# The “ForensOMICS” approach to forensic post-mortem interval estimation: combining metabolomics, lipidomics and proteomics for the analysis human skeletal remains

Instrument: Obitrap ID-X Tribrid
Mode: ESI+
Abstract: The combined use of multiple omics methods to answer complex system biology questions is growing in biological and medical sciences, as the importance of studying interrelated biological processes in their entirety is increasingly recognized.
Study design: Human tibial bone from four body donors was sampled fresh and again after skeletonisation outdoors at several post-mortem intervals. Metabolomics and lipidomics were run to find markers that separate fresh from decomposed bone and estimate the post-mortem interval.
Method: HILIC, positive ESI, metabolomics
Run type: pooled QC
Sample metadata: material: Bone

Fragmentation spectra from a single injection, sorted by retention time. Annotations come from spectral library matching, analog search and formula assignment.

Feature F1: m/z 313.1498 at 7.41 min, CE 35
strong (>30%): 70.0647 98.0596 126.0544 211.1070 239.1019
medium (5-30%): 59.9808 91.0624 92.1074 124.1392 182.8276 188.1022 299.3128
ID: Likely formula C13H20N4O5 ([M+H]+, ion C13H21N4O5+). Class: Carboxylic acids and derivatives. (p = 0.95).
Fragment ions: m/z 239.1019 C11H15N2O4+ (C2H6N2O lost); m/z 211.1070 C10H15N2O3+; m/z 188.1022 C7H14N3O3+; m/z 126.0544 C6H8NO2+; m/z 98.0596 C5H8NO+; m/z 70.0647 C4H8N+
Structure candidates for C13H20N4O5 [M+H]+, most likely first: NC(=O)CNC(=O)C1CC(O)CN1C(=O)C1CCCN1C=O (in silico): 20%; other: 80%

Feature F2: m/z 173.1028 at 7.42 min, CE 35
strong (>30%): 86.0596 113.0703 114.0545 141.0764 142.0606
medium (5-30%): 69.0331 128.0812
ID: Likely formula C6H12N4O2 ([M+H]+, ion C6H13N4O2+). (p = 0.73).
Fragment ions: m/z 142.0606 C5H8N3O2+ (CH5N lost); m/z 141.0764 C5H9N4O+ (CH4O lost); m/z 128.0812 C5H10N3O+ (CH3NO lost); m/z 114.0545 C5H8NO2+ (CH5N3 lost); m/z 113.0703 C5H9N2O+ (CH4N2O lost); m/z 86.0596 C4H8NO+ (C2H5N3O lost); m/z 69.0331 C4H5O+

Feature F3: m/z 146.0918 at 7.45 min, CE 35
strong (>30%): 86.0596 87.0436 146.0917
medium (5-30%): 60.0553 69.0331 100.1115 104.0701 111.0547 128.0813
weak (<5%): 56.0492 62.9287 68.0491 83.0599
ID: 4-guanidinobutanoic acid, C5H11N3O2, [M+H]+, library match (level 2). SMILES NC(N)=NCCCC(=O)O. Compound class: Carboxylic acids and derivatives.
Fragment ions: m/z 146.0917 C5H12N3O2+ precursor; m/z 128.0813 C5H10N3O+ (H2O lost); m/z 111.0547 C5H7N2O+ (H2O + NH3 lost); m/z 104.0701 C4H10NO2+ (CH2N2 lost); m/z 87.0436 C4H7O2+ (CH5N3 lost); m/z 86.0596 C4H8NO+ (CH4N2O lost); m/z 83.0599 C4H7N2+ (CH5NO2 lost); m/z 69.0331 C4H5O+ (CH7N3O lost); m/z 68.0491 C4H6N+ (CH6N2O2 lost); m/z 56.0492 C3H6N+ (C2H6N2O2 lost)

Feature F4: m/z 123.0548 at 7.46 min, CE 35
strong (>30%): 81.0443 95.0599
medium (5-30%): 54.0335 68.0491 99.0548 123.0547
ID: Ion formula C6H7N2O+; adduct and structure open. Class: Azoles. (p = 1.00).
Fragment ions: m/z 123.0547 C6H7N2O+ precursor; m/z 95.0599 C5H7N2+ (CO lost); m/z 81.0443 C4H5N2+ (C2H2O lost); m/z 68.0491 C4H6N+ (C2HNO lost); m/z 54.0335 C3H4N+ (C3H3NO lost)

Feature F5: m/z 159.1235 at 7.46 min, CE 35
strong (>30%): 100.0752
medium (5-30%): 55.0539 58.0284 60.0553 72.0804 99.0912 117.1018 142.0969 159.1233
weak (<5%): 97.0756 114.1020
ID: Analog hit: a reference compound | CCCCC(=O)NCCCCN=C(N)N | [M+H]+ | delta -56.0626 | -C4H8. That gives C6H14N4O ([M+H]+). The formula is firmer than the structure.
Fragment ions: m/z 159.1233 C6H15N4O+ precursor; m/z 142.0969 C6H12N3O+ (NH3 lost); m/z 117.1018 C5H13N2O+ (CH2N2 lost); m/z 114.1020 C5H12N3+ (CH3NO lost); m/z 100.0752 C5H10NO+ (CH5N3 lost); m/z 99.0912 C5H11N2+ (CH4N2O lost); m/z 97.0756 C5H9N2+ (CH6N2O lost); m/z 72.0804 C4H10N+ (C2H5N3O lost); m/z 58.0284 C2H4NO+

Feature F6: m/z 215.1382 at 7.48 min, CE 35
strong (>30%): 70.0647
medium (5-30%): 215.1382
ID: Ion formula C10H19N2O3+; adduct and structure open. Class: Carboxylic acids and derivatives. (p = 0.95).
Fragment ions: m/z 215.1382 C10H19N2O3+ precursor; m/z 70.0647 C4H8N+

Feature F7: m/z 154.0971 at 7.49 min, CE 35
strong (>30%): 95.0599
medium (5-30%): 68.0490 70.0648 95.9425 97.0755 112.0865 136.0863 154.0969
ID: Likely formula C7H11N3O ([M+H]+, ion C7H12N3O+). (p = 0.83).
Fragment ions: m/z 154.0969 C7H12N3O+ precursor; m/z 136.0863 C7H10N3+ (H2O lost); m/z 112.0865 C5H10N3+ (C2H2O lost); m/z 97.0755 C5H9N2+ (C2H3NO lost); m/z 95.0599 C5H7N2+ (C2H5NO lost); m/z 70.0648 C4H8N+ (C3H4N2O lost); m/z 68.0490 C4H6N+ (C3H6N2O lost)

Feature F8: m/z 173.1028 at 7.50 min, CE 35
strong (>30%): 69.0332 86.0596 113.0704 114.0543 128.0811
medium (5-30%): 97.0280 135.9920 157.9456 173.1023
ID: Likely formula C6H12N4O2 ([M+H]+, ion C6H13N4O2+). Class: Carboxylic acids and derivatives. (p = 0.99).
Fragment ions: m/z 173.1023 C6H13N4O2+ precursor; m/z 128.0811 C5H10N3O+ (CH3NO lost); m/z 114.0543 C5H8NO2+ (CH5N3 lost); m/z 113.0704 C5H9N2O+ (CH4N2O lost); m/z 86.0596 C4H8NO+ (C2H5N3O lost); m/z 69.0332 C4H5O+
Structure candidates for C6H12N4O2 [M+H]+, most likely first: N=C(N)NCCCC(=O)C(N)=O (in silico): 14%; other: 86%

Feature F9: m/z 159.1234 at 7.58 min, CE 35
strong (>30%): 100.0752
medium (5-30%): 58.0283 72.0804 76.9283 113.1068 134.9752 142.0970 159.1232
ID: Likely formula C6H14N4O ([M+H]+, ion C6H15N4O+). Class: Carboxylic acids and derivatives. (p = 0.96).
Fragment ions: m/z 159.1232 C6H15N4O+ precursor; m/z 142.0970 C6H12N3O+ (NH3 lost); m/z 100.0752 C5H10NO+ (CH5N3 lost); m/z 72.0804 C4H10N+ (C2H5N3O lost); m/z 58.0283 C2H4NO+
Structure candidates for C6H14N4O [M+H]+, most likely first: N-[4-(diaminomethylideneamino)butyl]formamide, N=C(N)NCCCCNC=O (in silico): 16%; N=COCCCCNC(=N)N (in silico): 3%; other: 81%

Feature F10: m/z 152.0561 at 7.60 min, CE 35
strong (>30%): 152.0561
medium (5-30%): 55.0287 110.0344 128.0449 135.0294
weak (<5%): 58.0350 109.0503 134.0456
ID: C5H5N5O, seen as [M+H]+. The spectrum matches guanine, Nc1nc(=O)c2[nH]cnc2[nH]1 (MSI level 2). Belongs to Organoheterocyclic compounds / Imidazopyrimidines.
Fragment ions: m/z 152.0561 C5H6N5O+ precursor; m/z 135.0294 C5H3N4O+ (NH3 lost); m/z 134.0456 C5H4N5+ (H2O lost); m/z 110.0344 C4H4N3O+ (CH2N2 lost); m/z 109.0503 C4H5N4+ (HNCO lost)

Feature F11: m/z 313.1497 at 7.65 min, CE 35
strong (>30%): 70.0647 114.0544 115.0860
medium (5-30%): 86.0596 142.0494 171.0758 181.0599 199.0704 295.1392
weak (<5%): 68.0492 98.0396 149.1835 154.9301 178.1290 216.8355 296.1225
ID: Ion formula C13H21N4O5+; adduct and structure open. Class: Carboxylic acids and derivatives. (p = 1.00).
Fragment ions: m/z 295.1392 C13H19N4O4+ (H2O lost); m/z 199.0704 C8H11N2O4+; m/z 181.0599 C8H9N2O3+; m/z 171.0758 C7H11N2O3+; m/z 142.0494 C6H8NO3+; m/z 115.0860 C5H11N2O+; m/z 114.0544 C5H8NO2+; m/z 86.0596 C4H8NO+; m/z 70.0647 C4H8N+; m/z 68.0492 C4H6N+

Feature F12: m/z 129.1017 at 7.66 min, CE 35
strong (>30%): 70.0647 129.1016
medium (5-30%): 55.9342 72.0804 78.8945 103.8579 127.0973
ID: Ion formula C6H13N2O+; adduct and structure open. Possibly formed in the source. (p = 1.00).
Fragment ions: m/z 72.0804 C4H10N+ (C2H3NO lost); m/z 70.0647 C4H8N+ (C2H5NO lost)

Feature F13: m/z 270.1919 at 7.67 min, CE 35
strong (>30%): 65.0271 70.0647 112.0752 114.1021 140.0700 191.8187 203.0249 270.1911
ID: Likely formula C12H23N5O2 ([M+H]+, ion C12H24N5O2+). Class: Carboxylic acids and derivatives. (p = 0.96).
Fragment ions: m/z 270.1911 C12H24N5O2+ precursor; m/z 140.0700 C7H10NO2+; m/z 114.1021 C5H12N3+; m/z 112.0752 C6H10NO+; m/z 70.0647 C4H8N+
Structure candidates for C12H23N5O2 [M+H]+, most likely first: CC(=O)N1CCCC1C(=O)NCCCCNC(=N)N (in silico): 14%; other: 86%

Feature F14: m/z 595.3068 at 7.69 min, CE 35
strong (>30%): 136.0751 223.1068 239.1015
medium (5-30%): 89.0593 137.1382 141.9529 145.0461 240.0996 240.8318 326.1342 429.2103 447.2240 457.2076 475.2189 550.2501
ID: Likely formula C27H39N5O9 ([M+NH4]+, ion C27H43N6O9+). Class: Polypeptides. (p = 0.95).
Fragment ions: m/z 326.1342 C16H22O7+•; m/z 240.0996 C13H12N4O+•; m/z 239.1015 C11H15N2O4+; m/z 223.1068 C11H15N2O3+; m/z 136.0751 C8H10NO+; m/z 89.0593 C4H9O2+

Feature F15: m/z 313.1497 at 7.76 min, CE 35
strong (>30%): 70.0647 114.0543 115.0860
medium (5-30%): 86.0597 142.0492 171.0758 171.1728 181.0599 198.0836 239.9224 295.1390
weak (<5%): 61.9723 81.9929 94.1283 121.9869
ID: Ion formula C13H21N4O5+; adduct and structure open. Class: Carboxylic acids and derivatives. (p = 1.00).
Fragment ions: m/z 295.1390 C13H19N4O4+ (H2O lost); m/z 181.0599 C8H9N2O3+; m/z 171.0758 C7H11N2O3+; m/z 142.0492 C6H8NO3+; m/z 115.0860 C5H11N2O+; m/z 114.0543 C5H8NO2+; m/z 86.0597 C4H8NO+; m/z 81.9929 C3NO2+; m/z 70.0647 C4H8N+

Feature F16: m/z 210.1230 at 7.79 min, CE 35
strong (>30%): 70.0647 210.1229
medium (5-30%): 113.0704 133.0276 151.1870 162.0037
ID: Ion formula C10H16N3O2+; adduct and structure open. Class: Carboxylic acids and derivatives. (p = 0.90).
Fragment ions: m/z 210.1229 C10H16N3O2+ precursor; m/z 113.0704 C5H9N2O+ (C5H7NO lost); m/z 70.0647 C4H8N+

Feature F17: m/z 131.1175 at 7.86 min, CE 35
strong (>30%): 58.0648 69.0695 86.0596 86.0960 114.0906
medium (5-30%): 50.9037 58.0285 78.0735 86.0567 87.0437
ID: Likely formula C6H14N2O ([M+H]+, ion C6H15N2O+). Class: Carboxylic acids and derivatives. (p = 0.86).
Fragment ions: m/z 114.0906 C6H12NO+ (NH3 lost); m/z 86.0960 C5H12N+ (CH3NO lost); m/z 86.0596 C4H8NO+ (C2H7N lost); m/z 69.0695 C5H9+ (CH6N2O lost); m/z 58.0648 C3H8N+ (C3H7NO lost); m/z 58.0285 C2H4NO+ (C4H11N lost)
Structure candidates for C6H14N2O [M+H]+, most likely first: N-(5-aminopentyl)formamide, NCCCCCNC=O: 34%; other: 66%

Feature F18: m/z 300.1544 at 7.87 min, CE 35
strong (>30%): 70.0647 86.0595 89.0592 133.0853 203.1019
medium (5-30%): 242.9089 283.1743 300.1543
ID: Likely formula C13H21N3O5 ([M+H]+, ion C13H22N3O5+). (p = 0.99).
Fragment ions: m/z 300.1543 C13H22N3O5+ precursor; m/z 203.1019 C8H15N2O4+ (C5H7NO lost); m/z 133.0853 C6H13O3+; m/z 89.0592 C4H9O2+; m/z 86.0595 C4H8NO+; m/z 70.0647 C4H8N+

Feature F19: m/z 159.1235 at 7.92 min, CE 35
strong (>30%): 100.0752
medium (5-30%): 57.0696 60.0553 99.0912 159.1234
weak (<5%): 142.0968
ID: Likely formula C6H14N4O ([M+H]+, ion C6H15N4O+). (p = 0.99).
Fragment ions: m/z 159.1234 C6H15N4O+ precursor; m/z 142.0968 C6H12N3O+ (NH3 lost); m/z 100.0752 C5H10NO+ (CH5N3 lost); m/z 99.0912 C5H11N2+ (CH4N2O lost); m/z 57.0696 C4H9+

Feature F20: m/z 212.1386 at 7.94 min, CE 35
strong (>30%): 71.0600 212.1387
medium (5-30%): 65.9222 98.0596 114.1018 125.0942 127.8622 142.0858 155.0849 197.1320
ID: Ion formula C10H18N3O2+; adduct and structure open. (p = 1.00).
Fragment ions: m/z 212.1387 C10H18N3O2+ precursor; m/z 142.0858 C7H12NO2+ (C3H6N2 lost); m/z 114.1018 C5H12N3+ (C5H6O2 lost); m/z 98.0596 C5H8NO+; m/z 71.0600 C3H7N2+

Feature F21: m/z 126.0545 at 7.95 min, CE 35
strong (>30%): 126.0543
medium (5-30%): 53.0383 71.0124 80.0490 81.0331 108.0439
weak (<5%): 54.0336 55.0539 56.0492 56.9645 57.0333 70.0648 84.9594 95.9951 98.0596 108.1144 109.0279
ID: Likely formula C6H7NO2 ([M+H]+, ion C6H8NO2+). (p = 0.97).
Fragment ions: m/z 126.0543 C6H8NO2+ precursor; m/z 109.0279 C6H5O2+ (NH3 lost); m/z 108.0439 C6H6NO+ (H2O lost); m/z 98.0596 C5H8NO+ (CO lost); m/z 81.0331 C5H5O+ (CH3NO lost); m/z 80.0490 C5H6N+ (CH2O2 lost); m/z 71.0124 C3H3O2+ (C3H5N lost); m/z 70.0648 C4H8N+ (C2O2 lost); m/z 57.0333 C3H5O+ (C3H3NO lost); m/z 56.0492 C3H6N+ (C3H2O2 lost); m/z 55.0539 C4H7+ (C2HNO2 lost); m/z 54.0336 C3H4N+ (C3H4O2 lost); m/z 53.0383 C4H5+ (C2H3NO2 lost)
Structure candidates for C6H7NO2 [M+H]+, most likely first: 2-methyl-4H-1,4-oxazepin-5-one, CC1=CNC(=O)C=CO1: 6%; Cc1occc(=O)c1N (in silico): 4%; Cc1c(N)occc1=O (in silico): 3%; other: 87%

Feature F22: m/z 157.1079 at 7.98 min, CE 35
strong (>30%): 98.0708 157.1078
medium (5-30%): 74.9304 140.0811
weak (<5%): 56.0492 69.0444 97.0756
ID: Ion formula C6H13N4O+; adduct and structure open. (p = 0.99).
Fragment ions: m/z 157.1078 C6H13N4O+ precursor; m/z 140.0811 C6H10N3O+ (NH3 lost); m/z 98.0708 C4H8N3+ (C2H5NO lost); m/z 56.0492 C3H6N+

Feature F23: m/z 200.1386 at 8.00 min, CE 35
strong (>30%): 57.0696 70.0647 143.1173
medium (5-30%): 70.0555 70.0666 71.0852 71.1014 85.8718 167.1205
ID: Ion formula C9H18N3O2+; adduct and structure open. (p = 0.96).
Fragment ions: m/z 143.1173 C7H15N2O+ (C2H3NO lost); m/z 71.0852 C5H11+; m/z 70.0647 C4H8N+; m/z 57.0696 C4H9+

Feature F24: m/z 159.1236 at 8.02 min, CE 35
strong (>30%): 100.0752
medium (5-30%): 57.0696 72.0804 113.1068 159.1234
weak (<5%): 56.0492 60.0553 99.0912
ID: Likely formula C6H14N4O ([M+H]+, ion C6H15N4O+). (p = 0.98).
Fragment ions: m/z 159.1234 C6H15N4O+ precursor; m/z 100.0752 C5H10NO+ (CH5N3 lost); m/z 99.0912 C5H11N2+ (CH4N2O lost); m/z 72.0804 C4H10N+ (C2H5N3O lost); m/z 57.0696 C4H9+

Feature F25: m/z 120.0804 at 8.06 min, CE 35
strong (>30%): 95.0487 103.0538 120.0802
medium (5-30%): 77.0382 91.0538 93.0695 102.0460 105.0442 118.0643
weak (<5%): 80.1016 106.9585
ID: Ion formula C8H10N+; adduct and structure open. Possibly formed in the source. (p = 1.00).
Fragment ions: m/z 120.0802 C8H10N+ precursor; m/z 103.0538 C8H7+ (NH3 lost); m/z 93.0695 C7H9+ (HCN lost); m/z 91.0538 C7H7+ (CH3N lost); m/z 77.0382 C6H5+ (C2H5N lost)

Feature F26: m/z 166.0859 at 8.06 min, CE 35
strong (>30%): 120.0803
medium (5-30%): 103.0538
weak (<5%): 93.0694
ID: [M+H]+ of Phenylalanine (C9H11NO2); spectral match. NC(Cc1ccccc1)C(=O)O. Compound class: Organic acids and derivatives > Carboxylic acids and derivatives.
Fragment ions: m/z 120.0803 C8H10N+ (CH2O2 lost); m/z 103.0538 C8H7+ (CH5NO2 lost); m/z 93.0694 C7H9+ (C2H3NO2 lost)

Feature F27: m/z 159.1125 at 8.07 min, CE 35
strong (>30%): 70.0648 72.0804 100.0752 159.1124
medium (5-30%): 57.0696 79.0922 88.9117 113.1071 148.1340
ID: Likely formula C7H14N2O2 ([M+H]+, ion C7H15N2O2+). (p = 0.94).
Fragment ions: m/z 159.1124 C7H15N2O2+ precursor; m/z 113.1071 C6H13N2+ (CH2O2 lost); m/z 100.0752 C5H10NO+ (C2H5NO lost); m/z 72.0804 C4H10N+ (C3H5NO2 lost); m/z 70.0648 C4H8N+ (C3H7NO2 lost); m/z 57.0696 C4H9+
Structure candidates for C7H14N2O2 [M+H]+, most likely first: CC(=O)C(=O)NCCCCN (in silico): 9%; 2-formamido-N,3-dimethylbutanamide, CNC(=O)C(NC=O)C(C)C: 3%; other: 88%

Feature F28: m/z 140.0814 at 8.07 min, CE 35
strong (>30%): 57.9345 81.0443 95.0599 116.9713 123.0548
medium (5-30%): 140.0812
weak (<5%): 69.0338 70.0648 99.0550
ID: Ion formula C6H10N3O+; adduct and structure open. (p = 1.00).
Fragment ions: m/z 140.0812 C6H10N3O+ precursor; m/z 123.0548 C6H7N2O+ (NH3 lost); m/z 99.0550 C4H7N2O+ (C2H3N lost); m/z 95.0599 C5H7N2+ (CH3NO lost); m/z 81.0443 C4H5N2+ (C2H5NO lost); m/z 70.0648 C4H8N+ (C2H2N2O lost); m/z 69.0338 C4H5O+ (C2H5N3 lost)

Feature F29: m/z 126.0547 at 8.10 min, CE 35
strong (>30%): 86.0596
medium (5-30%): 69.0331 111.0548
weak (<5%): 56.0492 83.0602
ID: Ion formula C6H8NO2+; adduct and structure open. (p = 0.99).
Fragment ions: m/z 69.0331 C4H5O+ (C2H3NO lost)
